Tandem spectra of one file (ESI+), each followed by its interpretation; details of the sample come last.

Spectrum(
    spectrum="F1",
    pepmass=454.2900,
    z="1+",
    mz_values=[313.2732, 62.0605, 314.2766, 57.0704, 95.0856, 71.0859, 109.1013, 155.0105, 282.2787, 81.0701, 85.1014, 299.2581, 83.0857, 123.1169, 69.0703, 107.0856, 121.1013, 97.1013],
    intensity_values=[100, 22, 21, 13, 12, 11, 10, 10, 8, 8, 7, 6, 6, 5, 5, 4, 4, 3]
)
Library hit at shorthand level: LPE 16:0 | C21H44NO7P | [M+H]+. Retention 5.1 min.

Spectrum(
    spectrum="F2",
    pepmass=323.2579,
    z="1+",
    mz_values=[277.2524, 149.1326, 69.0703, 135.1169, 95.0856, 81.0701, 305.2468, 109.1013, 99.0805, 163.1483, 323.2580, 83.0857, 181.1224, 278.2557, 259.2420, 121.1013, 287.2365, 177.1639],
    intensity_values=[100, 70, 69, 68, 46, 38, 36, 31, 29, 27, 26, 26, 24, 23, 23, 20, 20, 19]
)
Likely formula C20H34O3 ([M+H]+, ion C20H35O3+). Retention 5.1 min.
Ranked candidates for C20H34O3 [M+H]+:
  Imbricatolic Acid, C=C1CCC2C(C)(C(=O)O)CCCC2(C)C1CCC(C)CCO (13%)
  something else (87%)

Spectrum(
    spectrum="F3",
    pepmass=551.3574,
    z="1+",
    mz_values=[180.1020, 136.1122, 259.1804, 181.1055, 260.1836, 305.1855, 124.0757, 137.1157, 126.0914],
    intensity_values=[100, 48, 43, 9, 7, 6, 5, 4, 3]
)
Unassigned. Retention 5.0 min.

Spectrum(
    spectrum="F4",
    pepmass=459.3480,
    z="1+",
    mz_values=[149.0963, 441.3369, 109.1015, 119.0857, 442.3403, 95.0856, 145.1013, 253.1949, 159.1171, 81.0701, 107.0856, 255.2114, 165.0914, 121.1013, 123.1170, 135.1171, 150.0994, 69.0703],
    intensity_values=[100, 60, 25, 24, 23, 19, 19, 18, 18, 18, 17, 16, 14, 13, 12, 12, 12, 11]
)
Ion formula probably C29H47O4+. Retention 4.9 min.

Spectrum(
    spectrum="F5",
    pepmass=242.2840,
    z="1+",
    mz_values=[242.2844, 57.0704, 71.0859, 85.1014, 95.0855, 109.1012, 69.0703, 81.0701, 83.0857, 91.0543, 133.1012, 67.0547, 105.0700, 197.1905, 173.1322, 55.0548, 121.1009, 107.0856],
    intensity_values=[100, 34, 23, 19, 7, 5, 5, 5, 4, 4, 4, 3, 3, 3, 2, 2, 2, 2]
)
Ion formula C16H36N+; adduct and structure open. Retention 5.0 min.

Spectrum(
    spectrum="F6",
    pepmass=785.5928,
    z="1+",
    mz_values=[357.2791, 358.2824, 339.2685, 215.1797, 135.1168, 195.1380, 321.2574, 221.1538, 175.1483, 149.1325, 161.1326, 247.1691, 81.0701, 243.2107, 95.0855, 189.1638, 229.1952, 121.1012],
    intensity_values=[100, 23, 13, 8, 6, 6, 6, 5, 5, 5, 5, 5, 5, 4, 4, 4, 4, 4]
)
Ion formula C48H81O8+; adduct and structure open. Class: Steroids and steroid derivatives. Retention 4.9 min.
Ranked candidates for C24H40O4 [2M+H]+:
  Hyodeoxycholic acid, CC(CCC(=O)O)C1CCC2C3CC(O)C4CC(O)CCC4(C)C3CCC12C (30%)
  ChenoDeoxyCholic acid, CC(CCC(=O)O)C1CCC2C3C(O)CC4CC(O)CCC4(C)C3CCC12C (12%)
  CC(CCC(=O)O)C1CCC2C3CCC4CC(O)CCC4(C)C3C(O)CC12C (4%)
  something else (54%)

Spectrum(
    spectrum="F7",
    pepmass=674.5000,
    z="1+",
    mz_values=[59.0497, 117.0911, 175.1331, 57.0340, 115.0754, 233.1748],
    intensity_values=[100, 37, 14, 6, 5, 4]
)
[M+NH4]+ of C33H68O12: PPG (11), CC(O)COC(C)COC(C)COC(C)COC(C)COC(C)COC(C)COC(C)COC(C)COC(C)COC(C)CO. Retention 4.8 min.
Ranked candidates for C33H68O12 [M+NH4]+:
  PPG (11), CC(O)COC(C)COC(C)COC(C)COC(C)COC(C)COC(C)COC(C)COC(C)COC(C)COC(C)CO (94%)
  something else (6%)

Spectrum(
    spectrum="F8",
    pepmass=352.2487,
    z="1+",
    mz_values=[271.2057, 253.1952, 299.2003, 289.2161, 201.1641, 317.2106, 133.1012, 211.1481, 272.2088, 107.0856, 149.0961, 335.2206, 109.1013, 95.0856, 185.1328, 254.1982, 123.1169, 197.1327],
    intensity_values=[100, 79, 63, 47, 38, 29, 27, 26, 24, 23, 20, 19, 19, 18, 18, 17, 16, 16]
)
Likely formula C20H30O4 ([M+NH4]+, ion C20H34NO4+). Retention 4.8 min.
Ranked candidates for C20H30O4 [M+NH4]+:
  CC12CCC3(C1)C(=O)CC1C(C)(C(=O)O)CCCC1(C)C3C(O)C2 (6%)
  CC12CCOC1C1C(=O)CC3C(C)(C(=O)O)CCCC3(C)C1CC2 (5%)
  something else (89%)

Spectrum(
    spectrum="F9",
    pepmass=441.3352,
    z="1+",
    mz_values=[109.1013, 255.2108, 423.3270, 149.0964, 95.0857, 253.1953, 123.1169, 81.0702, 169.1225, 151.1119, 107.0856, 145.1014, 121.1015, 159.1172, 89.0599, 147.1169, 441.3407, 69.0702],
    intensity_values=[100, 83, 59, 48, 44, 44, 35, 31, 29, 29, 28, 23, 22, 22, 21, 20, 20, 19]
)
Ion formula C29H45O3+; adduct and structure open. Retention 5.2 min.

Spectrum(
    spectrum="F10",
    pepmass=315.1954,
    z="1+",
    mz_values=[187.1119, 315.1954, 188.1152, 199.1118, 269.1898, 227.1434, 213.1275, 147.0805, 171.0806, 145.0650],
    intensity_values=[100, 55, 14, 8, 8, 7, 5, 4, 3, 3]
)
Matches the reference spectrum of 1,4a-dimethyl-9-oxo-7-propan-2-yl-3,4,10,10a-tetrahydro-2H-phenanthrene-1-carboxylic acid. Formula C20H26O3, ion [M+H]+, structure c1c(C(C)C)ccc2c1C(=O)CC1C(C)(C(=O)O)CCCC21C. Retention 5.1 min.

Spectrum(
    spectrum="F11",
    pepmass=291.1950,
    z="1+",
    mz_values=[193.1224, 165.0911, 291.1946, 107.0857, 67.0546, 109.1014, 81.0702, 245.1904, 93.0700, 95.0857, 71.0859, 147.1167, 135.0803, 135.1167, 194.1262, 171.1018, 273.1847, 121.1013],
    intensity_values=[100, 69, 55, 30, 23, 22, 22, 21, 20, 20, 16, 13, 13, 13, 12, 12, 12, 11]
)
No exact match. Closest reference: FA 18:3;O ([M+H-H2O]+ 277.2162), shifted by +13.9793 (+O -H2). 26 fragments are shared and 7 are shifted. Ion formula C18H27O3+. The scaffold is a hypothesis. Retention 5.1 min.

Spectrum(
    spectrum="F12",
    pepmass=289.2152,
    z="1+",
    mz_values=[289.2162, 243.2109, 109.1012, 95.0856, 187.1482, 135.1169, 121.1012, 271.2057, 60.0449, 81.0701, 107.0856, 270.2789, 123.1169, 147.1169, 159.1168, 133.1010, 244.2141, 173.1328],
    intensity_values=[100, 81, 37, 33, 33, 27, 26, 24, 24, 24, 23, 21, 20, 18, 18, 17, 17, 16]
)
Ion formula C19H29O2+; adduct and structure open. Retention 4.9 min.

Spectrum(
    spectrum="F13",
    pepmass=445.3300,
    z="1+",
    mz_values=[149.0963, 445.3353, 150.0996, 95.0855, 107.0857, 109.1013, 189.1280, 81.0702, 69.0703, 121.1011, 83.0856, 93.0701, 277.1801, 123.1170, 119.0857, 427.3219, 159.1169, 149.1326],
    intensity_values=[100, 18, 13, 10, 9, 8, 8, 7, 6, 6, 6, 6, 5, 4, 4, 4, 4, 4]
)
Ion formula C28H45O4+; adduct and structure open. Retention 4.9 min.

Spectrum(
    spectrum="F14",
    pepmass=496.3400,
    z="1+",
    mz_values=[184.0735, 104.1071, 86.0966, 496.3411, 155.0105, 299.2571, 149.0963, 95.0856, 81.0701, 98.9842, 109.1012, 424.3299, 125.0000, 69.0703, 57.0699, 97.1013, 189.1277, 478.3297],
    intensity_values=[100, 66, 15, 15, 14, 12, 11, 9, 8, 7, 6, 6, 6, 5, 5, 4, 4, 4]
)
LPC 16:0, C24H50NO7P, [M+H]+; lysophosphatidylcholine by its class-specific fragments. Retention 5.1 min.

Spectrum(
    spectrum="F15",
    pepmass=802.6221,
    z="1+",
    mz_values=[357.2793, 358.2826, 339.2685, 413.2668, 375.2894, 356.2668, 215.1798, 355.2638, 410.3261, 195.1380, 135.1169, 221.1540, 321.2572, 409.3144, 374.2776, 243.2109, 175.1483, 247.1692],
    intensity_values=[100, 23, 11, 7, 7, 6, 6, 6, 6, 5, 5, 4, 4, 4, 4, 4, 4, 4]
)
Ion formula C48H84NO8+; adduct and structure open. Another ion of the same compound would help confirm this. Retention 5.0 min.

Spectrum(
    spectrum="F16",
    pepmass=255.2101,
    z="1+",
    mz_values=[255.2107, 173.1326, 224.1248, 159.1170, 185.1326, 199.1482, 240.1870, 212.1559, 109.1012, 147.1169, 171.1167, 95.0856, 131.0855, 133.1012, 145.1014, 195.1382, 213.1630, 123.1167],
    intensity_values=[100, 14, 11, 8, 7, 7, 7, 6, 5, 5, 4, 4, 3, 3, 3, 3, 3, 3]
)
Ion formula C19H27+; adduct and structure open. Retention 4.8 min.
Ranked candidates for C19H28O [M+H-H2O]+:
  18-Norabieta-8,11,13-trien-4-ol, CC(C)c1ccc2c(c1)CCC1C(C)(O)CCCC21C (10%)
  something else (90%)

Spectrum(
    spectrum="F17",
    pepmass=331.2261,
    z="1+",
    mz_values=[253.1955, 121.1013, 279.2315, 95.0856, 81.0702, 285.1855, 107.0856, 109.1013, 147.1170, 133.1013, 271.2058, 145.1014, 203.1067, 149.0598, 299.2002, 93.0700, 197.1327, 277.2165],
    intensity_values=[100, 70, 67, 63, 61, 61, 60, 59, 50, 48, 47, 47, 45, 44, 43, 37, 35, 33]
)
Ion formula C21H31O3+; adduct and structure open. Retention 4.8 min.

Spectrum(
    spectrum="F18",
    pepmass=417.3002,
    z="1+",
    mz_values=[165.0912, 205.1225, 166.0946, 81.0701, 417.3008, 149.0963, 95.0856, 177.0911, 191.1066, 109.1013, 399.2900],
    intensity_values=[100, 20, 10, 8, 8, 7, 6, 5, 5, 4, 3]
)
Ion formula C26H41O4+; adduct and structure open. Retention 5.0 min.

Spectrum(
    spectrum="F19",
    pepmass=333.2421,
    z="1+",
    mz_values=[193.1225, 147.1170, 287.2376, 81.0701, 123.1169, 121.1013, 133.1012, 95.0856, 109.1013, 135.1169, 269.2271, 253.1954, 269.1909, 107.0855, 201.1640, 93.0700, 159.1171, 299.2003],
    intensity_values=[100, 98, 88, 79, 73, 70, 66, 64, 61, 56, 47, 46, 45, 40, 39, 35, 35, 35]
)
Likely formula C21H32O3 ([M+H]+, ion C21H33O3+). Retention 5.0 min.
Ranked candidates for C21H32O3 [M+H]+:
  C=C1CC23CCC4C(C)(C(=O)O)CCCC4(C)C2CCC1(OC)C3 (11%)
  CC1C2C3CC4(CC32C)C(O)CC2C(C)(C(=O)O)CCCC2(C)C14 (5%)
  C=C1CC23CCC4C(C)(C(=O)O)CCCC4(C)C2C(C)CC1C3O (4%)
  something else (80%)

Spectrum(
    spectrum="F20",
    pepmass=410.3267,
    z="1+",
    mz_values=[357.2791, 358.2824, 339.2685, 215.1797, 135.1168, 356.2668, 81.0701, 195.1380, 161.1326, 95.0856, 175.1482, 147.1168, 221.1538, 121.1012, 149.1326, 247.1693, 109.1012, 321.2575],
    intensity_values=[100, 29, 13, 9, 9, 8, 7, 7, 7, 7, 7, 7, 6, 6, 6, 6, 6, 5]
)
Putatively Deoxycholic acid (C24H40O4, [M+NH4]+): CC(CCC(=O)O)C1CCC2C3CCC4CC(O)CCC4(C)C3CC(O)C12C The spectrum does not separate it from ChenoDeoxyCholic acid (CC(CCC(=O)O)C1CCC2C3C(O)CC4CC(O)CCC4(C)C3CCC12C). Retention 4.9 min.

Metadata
Organism: Rattus norvegicus
Instrument: Q Exactive
Material: feces
Dataset: ONR RatStudy
